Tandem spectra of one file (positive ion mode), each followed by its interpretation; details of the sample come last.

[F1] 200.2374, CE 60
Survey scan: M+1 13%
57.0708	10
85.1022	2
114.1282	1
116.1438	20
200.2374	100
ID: Ion formula C13H30N+; adduct and structure open. Class: Organonitrogen compounds. It comes off at 564 s.
Fragment ions: 200.2374: precursor; 116.1438: C7H18N+; 114.1282: C7H16N+; 85.1022: C6H13+; 57.0708: C4H9+

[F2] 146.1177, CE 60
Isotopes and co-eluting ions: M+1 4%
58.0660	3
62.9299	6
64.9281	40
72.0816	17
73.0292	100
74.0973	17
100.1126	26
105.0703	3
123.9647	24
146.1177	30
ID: Ion formula C7H16NO2+; adduct and structure open. It comes off at 568 s.
Fragment ions: 146.1177: precursor; 100.1126: C6H14N+; 74.0973: C4H12N+; 73.0292: C3H5O2+; 72.0816: C4H10N+

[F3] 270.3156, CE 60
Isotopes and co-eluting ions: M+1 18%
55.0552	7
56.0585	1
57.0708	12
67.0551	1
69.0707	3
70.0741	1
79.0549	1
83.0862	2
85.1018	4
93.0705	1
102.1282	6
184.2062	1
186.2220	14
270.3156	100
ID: Ion formula C18H40N+; adduct and structure open. Class: Organonitrogen compounds. It comes off at 572 s.
Fragment ions: 270.3156: precursor; 186.2220: C12H28N+; 184.2062: C12H26N+; 102.1282: C6H16N+; 85.1018: C6H13+; 83.0862: C6H11+; 69.0707: C5H9+; 57.0708: C4H9+; 55.0552: C4H7+

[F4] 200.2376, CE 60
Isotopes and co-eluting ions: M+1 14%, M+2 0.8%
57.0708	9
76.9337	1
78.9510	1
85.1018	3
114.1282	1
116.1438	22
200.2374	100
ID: Ion formula C13H30N+; adduct and structure open. It comes off at 574 s.
Fragment ions: 200.2374: precursor; 116.1438: C7H18N+; 114.1282: C7H16N+; 85.1018: C6H13+; 57.0708: C4H9+

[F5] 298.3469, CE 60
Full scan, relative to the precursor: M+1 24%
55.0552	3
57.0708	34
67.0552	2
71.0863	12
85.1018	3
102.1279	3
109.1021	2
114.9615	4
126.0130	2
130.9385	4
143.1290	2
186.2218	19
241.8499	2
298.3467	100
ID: Ion formula C20H44N+; adduct and structure open. Class: Organonitrogen compounds. It comes off at 575 s.
Fragment ions: 298.3467: precursor; 186.2218: C12H28N+; 102.1279: C6H16N+; 85.1018: C6H13+; 71.0863: C5H11+; 57.0708: C4H9+; 55.0552: C4H7+

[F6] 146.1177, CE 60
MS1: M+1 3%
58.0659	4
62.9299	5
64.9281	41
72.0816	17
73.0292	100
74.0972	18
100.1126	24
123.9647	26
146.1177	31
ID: Ion formula C7H16NO2+; adduct and structure open. It comes off at 579 s.
Fragment ions: 146.1177: precursor; 100.1126: C6H14N+; 74.0972: C4H12N+; 73.0292: C3H5O2+; 72.0816: C4H10N+; 58.0659: C3H8N+

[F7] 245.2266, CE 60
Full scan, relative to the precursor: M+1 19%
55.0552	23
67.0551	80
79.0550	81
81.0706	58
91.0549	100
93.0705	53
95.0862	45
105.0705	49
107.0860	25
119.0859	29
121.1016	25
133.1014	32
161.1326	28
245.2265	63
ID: Ion formula C18H29+; adduct and structure open. Possibly formed in the source. It comes off at 581 s.
Fragment ions: 245.2265: precursor; 161.1326: C12H17+; 133.1014: C10H13+; 121.1016: C9H13+; 119.0859: C9H11+; 107.0860: C8H11+; 105.0705: C8H9+; 95.0862: C7H11+; 93.0705: C7H9+; 91.0549: C7H7+; 81.0706: C6H9+; 79.0550: C6H7+; 67.0551: C5H7+; 55.0552: C4H7+

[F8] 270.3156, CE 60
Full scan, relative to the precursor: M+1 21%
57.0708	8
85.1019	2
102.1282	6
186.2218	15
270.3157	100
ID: Ion formula C18H40N+; adduct and structure open. It comes off at 583 s.
Fragment ions: 270.3157: precursor; 186.2218: C12H28N+; 102.1282: C6H16N+; 85.1019: C6H13+; 57.0708: C4H9+

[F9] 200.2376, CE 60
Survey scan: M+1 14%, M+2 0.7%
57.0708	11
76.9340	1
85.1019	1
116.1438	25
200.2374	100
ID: Ion formula C13H30N+; adduct and structure open. Class: Organonitrogen compounds. It comes off at 585 s.
Fragment ions: 200.2374: precursor; 116.1438: C7H18N+; 85.1019: C6H13+; 57.0708: C4H9+

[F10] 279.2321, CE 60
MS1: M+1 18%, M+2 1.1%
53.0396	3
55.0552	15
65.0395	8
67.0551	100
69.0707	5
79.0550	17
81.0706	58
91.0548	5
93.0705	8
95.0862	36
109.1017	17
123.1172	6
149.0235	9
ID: Ion formula C18H31O2+; adduct and structure open. Class: Fatty Acyls. It comes off at 590 s.
Fragment ions: 123.1172: C9H15+; 109.1017: C8H13+; 95.0862: C7H11+; 93.0705: C7H9+; 91.0548: C7H7+; 81.0706: C6H9+; 79.0550: C6H7+; 69.0707: C5H9+; 67.0551: C5H7+; 65.0395: C5H5+; 55.0552: C4H7+

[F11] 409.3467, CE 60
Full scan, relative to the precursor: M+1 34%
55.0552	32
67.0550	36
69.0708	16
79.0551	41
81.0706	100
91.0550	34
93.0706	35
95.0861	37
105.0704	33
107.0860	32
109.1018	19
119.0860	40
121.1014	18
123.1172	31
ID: Ion formula C29H45O+; adduct and structure open. It comes off at 590 s.
Fragment ions: 123.1172: C9H15+; 121.1014: C9H13+; 119.0860: C9H11+; 109.1018: C8H13+; 107.0860: C8H11+; 105.0704: C8H9+; 95.0861: C7H11+; 93.0706: C7H9+; 91.0550: C7H7+; 81.0706: C6H9+; 79.0551: C6H7+; 69.0708: C5H9+; 67.0550: C5H7+; 55.0552: C4H7+

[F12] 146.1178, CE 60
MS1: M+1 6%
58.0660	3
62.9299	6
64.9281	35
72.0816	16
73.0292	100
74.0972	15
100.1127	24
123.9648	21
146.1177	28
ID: Ion formula C7H16NO2+; adduct and structure open. It comes off at 592 s.
Fragment ions: 146.1177: precursor; 100.1127: C6H14N+; 74.0972: C4H12N+; 73.0292: C3H5O2+; 72.0816: C4H10N+

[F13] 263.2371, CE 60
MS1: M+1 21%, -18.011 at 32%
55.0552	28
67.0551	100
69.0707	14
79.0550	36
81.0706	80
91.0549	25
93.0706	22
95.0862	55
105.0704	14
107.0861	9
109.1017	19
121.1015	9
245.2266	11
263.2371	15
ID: Ion formula C18H31O+; adduct and structure open. Possibly formed in the source. It comes off at 592 s.
Fragment ions: 263.2371: precursor; 121.1015: C9H13+; 109.1017: C8H13+; 107.0861: C8H11+; 105.0704: C8H9+; 95.0862: C7H11+; 93.0706: C7H9+; 91.0549: C7H7+; 81.0706: C6H9+; 79.0550: C6H7+; 69.0707: C5H9+; 67.0551: C5H7+; 55.0552: C4H7+

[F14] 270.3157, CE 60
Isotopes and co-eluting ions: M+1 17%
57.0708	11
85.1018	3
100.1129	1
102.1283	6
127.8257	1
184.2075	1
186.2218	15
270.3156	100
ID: Ion formula C18H40N+; adduct and structure open. Class: Organonitrogen compounds. It comes off at 594 s.
Fragment ions: 270.3156: precursor; 186.2218: C12H28N+; 184.2075: C12H26N+; 102.1283: C6H16N+; 100.1129: C6H14N+; 85.1018: C6H13+; 57.0708: C4H9+

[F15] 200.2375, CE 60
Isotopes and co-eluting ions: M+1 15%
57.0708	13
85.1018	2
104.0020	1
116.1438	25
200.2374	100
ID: Ion formula C13H30N+; adduct and structure open. Class: Organonitrogen compounds. It comes off at 596 s.
Fragment ions: 200.2374: precursor; 116.1438: C7H18N+; 85.1018: C6H13+; 57.0708: C4H9+

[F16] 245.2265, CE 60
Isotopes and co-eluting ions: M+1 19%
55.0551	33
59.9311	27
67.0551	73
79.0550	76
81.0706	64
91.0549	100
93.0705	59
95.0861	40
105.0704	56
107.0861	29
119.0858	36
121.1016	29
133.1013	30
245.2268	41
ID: Ion formula C18H29+; adduct and structure open. It comes off at 596 s.
Fragment ions: 245.2268: precursor; 133.1013: C10H13+; 121.1016: C9H13+; 119.0858: C9H11+; 107.0861: C8H11+; 105.0704: C8H9+; 95.0861: C7H11+; 93.0705: C7H9+; 91.0549: C7H7+; 81.0706: C6H9+; 79.0550: C6H7+; 67.0551: C5H7+; 55.0551: C4H7+

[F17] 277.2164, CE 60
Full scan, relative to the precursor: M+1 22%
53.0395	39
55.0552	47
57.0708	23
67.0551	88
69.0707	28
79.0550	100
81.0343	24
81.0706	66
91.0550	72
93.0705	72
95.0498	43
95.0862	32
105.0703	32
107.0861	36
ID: Ion formula C18H29O2+; adduct and structure open. Possibly formed in the source. It comes off at 596 s.
Fragment ions: 107.0861: C8H11+; 105.0703: C8H9+; 95.0862: C7H11+; 95.0498: C6H7O+; 93.0705: C7H9+; 91.0550: C7H7+; 81.0706: C6H9+; 81.0343: C5H5O+; 79.0550: C6H7+; 69.0707: C5H9+; 67.0551: C5H7+; 57.0708: C4H9+; 55.0552: C4H7+; 53.0395: C4H5+

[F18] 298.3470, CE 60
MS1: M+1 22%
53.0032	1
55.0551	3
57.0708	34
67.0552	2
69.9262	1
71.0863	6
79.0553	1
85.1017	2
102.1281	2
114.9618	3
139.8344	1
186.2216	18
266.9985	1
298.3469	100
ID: Ion formula C20H44N+; adduct and structure open. It comes off at 600 s.
Fragment ions: 298.3469: precursor; 102.1281: C6H16N+; 85.1017: C6H13+; 71.0863: C5H11+; 57.0708: C4H9+; 55.0551: C4H7+

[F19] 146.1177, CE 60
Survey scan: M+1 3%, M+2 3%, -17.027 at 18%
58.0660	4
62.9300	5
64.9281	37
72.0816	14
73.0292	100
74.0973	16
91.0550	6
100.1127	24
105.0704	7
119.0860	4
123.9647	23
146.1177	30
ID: Ion formula C7H16NO2+; adduct and structure open. It comes off at 602 s.
Fragment ions: 146.1177: precursor; 100.1127: C6H14N+; 74.0973: C4H12N+; 73.0292: C3H5O2+; 72.0816: C4H10N+

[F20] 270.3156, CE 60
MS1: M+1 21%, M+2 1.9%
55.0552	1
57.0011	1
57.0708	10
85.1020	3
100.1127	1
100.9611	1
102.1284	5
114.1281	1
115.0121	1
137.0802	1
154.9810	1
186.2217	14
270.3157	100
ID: Ion formula C18H40N+; adduct and structure open. It comes off at 605 s.
Fragment ions: 270.3157: precursor; 186.2217: C12H28N+; 114.1281: C7H16N+; 102.1284: C6H16N+; 100.1127: C6H14N+; 85.1020: C6H13+; 57.0708: C4H9+

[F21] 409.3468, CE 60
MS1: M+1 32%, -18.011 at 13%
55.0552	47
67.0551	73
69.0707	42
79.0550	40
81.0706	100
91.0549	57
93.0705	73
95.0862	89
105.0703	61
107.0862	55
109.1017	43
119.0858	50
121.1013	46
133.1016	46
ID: Ion formula C29H45O+; adduct and structure open. It comes off at 607 s.
Fragment ions: 133.1016: C10H13+; 121.1013: C9H13+; 119.0858: C9H11+; 109.1017: C8H13+; 107.0862: C8H11+; 105.0703: C8H9+; 95.0862: C7H11+; 93.0705: C7H9+; 91.0549: C7H7+; 81.0706: C6H9+; 79.0550: C6H7+; 69.0707: C5H9+; 67.0551: C5H7+; 55.0552: C4H7+

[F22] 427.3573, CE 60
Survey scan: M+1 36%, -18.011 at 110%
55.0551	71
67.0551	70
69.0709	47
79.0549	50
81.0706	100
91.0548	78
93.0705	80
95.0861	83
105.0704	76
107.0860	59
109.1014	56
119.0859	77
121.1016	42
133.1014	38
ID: Ion formula C29H47O2+; adduct and structure open. Class: Prenol lipids. It comes off at 607 s.
Fragment ions: 133.1014: C10H13+; 121.1016: C9H13+; 119.0859: C9H11+; 109.1014: C8H13+; 107.0860: C8H11+; 105.0704: C8H9+; 95.0861: C7H11+; 93.0705: C7H9+; 91.0548: C7H7+; 81.0706: C6H9+; 79.0549: C6H7+; 69.0709: C5H9+; 67.0551: C5H7+; 55.0551: C4H7+

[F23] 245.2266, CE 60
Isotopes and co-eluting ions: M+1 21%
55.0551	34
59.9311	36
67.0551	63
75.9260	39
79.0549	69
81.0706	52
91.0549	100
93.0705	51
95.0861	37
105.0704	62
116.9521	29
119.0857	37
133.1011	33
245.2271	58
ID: Ion formula C18H29+; adduct and structure open. It comes off at 609 s.
Fragment ions: 245.2271: precursor; 133.1011: C10H13+; 119.0857: C9H11+; 105.0704: C8H9+; 95.0861: C7H11+; 93.0705: C7H9+; 91.0549: C7H7+; 81.0706: C6H9+; 79.0549: C6H7+; 67.0551: C5H7+; 55.0551: C4H7+

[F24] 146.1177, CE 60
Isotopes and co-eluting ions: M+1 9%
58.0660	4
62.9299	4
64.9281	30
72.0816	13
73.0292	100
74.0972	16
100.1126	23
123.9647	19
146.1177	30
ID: Ion formula C7H16NO2+; adduct and structure open. It comes off at 613 s.
Fragment ions: 146.1177: precursor; 100.1126: C6H14N+; 74.0972: C4H12N+; 73.0292: C3H5O2+; 72.0816: C4H10N+

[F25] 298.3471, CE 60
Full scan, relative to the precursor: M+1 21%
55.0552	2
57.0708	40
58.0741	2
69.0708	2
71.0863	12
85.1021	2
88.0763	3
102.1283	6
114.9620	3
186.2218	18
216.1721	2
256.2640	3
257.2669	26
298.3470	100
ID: Ion formula C20H44N+; adduct and structure open. Class: Organonitrogen compounds. It comes off at 613 s.
Fragment ions: 298.3470: precursor; 186.2218: C12H28N+; 102.1283: C6H16N+; 85.1021: C6H13+; 71.0863: C5H11+; 69.0708: C5H9+; 57.0708: C4H9+; 55.0552: C4H7+

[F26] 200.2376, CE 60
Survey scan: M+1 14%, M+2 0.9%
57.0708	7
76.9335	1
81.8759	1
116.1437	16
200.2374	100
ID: Ion formula C13H30N+; adduct and structure open. Class: Organonitrogen compounds. It comes off at 617 s.
Fragment ions: 200.2374: precursor; 116.1437: C7H18N+; 57.0708: C4H9+

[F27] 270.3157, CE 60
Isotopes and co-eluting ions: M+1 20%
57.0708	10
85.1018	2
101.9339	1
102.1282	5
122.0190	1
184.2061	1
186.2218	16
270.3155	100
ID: Ion formula C18H40N+; adduct and structure open. It comes off at 617 s.
Fragment ions: 270.3155: precursor; 186.2218: C12H28N+; 184.2061: C12H26N+; 102.1282: C6H16N+; 85.1018: C6H13+; 57.0708: C4H9+

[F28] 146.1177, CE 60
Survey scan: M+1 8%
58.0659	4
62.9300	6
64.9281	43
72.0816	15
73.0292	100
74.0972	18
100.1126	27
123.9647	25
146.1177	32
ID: Ion formula C7H16NO2+; adduct and structure open. It comes off at 624 s.
Fragment ions: 146.1177: precursor; 100.1126: C6H14N+; 74.0972: C4H12N+; 73.0292: C3H5O2+; 72.0816: C4H10N+

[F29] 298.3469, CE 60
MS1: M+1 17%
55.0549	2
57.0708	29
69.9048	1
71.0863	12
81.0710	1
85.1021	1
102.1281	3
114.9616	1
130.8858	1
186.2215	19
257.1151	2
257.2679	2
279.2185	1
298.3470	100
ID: Ion formula C20H44N+; adduct and structure open. Class: Organonitrogen compounds. It comes off at 626 s.
Fragment ions: 298.3470: precursor; 102.1281: C6H16N+; 85.1021: C6H13+; 71.0863: C5H11+; 57.0708: C4H9+; 55.0549: C4H7+

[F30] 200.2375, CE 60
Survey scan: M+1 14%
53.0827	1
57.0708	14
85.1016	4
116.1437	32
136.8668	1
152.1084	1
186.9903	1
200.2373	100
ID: Ion formula C13H30N+; adduct and structure open. Class: Organonitrogen compounds. It comes off at 628 s.
Fragment ions: 200.2373: precursor; 116.1437: C7H18N+; 85.1016: C6H13+; 57.0708: C4H9+

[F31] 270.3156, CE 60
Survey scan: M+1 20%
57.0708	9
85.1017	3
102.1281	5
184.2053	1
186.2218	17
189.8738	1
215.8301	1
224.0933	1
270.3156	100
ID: Ion formula C18H40N+; adduct and structure open. Class: Organonitrogen compounds. It comes off at 630 s.
Fragment ions: 270.3156: precursor; 186.2218: C12H28N+; 102.1281: C6H16N+; 85.1017: C6H13+; 57.0708: C4H9+

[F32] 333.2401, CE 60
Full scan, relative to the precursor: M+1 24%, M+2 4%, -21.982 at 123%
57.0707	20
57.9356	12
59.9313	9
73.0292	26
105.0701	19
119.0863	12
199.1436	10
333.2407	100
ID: Ion formula C19H34NaO3+; adduct and structure open. This ion alone may not settle the call. It comes off at 630 s.
Fragment ions: 333.2407: precursor; 119.0863: C9H11+; 105.0701: C8H9+; 73.0292: C3H5O2+; 57.0707: C4H9+

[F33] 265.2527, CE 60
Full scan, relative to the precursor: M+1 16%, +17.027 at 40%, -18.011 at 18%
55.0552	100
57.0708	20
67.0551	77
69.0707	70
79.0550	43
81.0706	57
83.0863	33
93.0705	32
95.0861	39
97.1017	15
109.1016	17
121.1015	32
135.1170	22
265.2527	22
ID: Ion formula C18H33O+; adduct and structure open. It comes off at 635 s.
Fragment ions: 265.2527: precursor; 135.1170: C10H15+; 121.1015: C9H13+; 109.1016: C8H13+; 97.1017: C7H13+; 95.0861: C7H11+; 93.0705: C7H9+; 83.0863: C6H11+; 81.0706: C6H9+; 79.0550: C6H7+; 69.0707: C5H9+; 67.0551: C5H7+; 57.0708: C4H9+; 55.0552: C4H7+

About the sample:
Source: Rattus norvegicus
MS platform: Thermo Q Exactive Orbitrap
Time: 2 weeks
Material: feces
Health: CCl4-induced liver fibrosis
Treatment: normal saline (CCl4 model control)
This injection: concentration: 0.90%
Title: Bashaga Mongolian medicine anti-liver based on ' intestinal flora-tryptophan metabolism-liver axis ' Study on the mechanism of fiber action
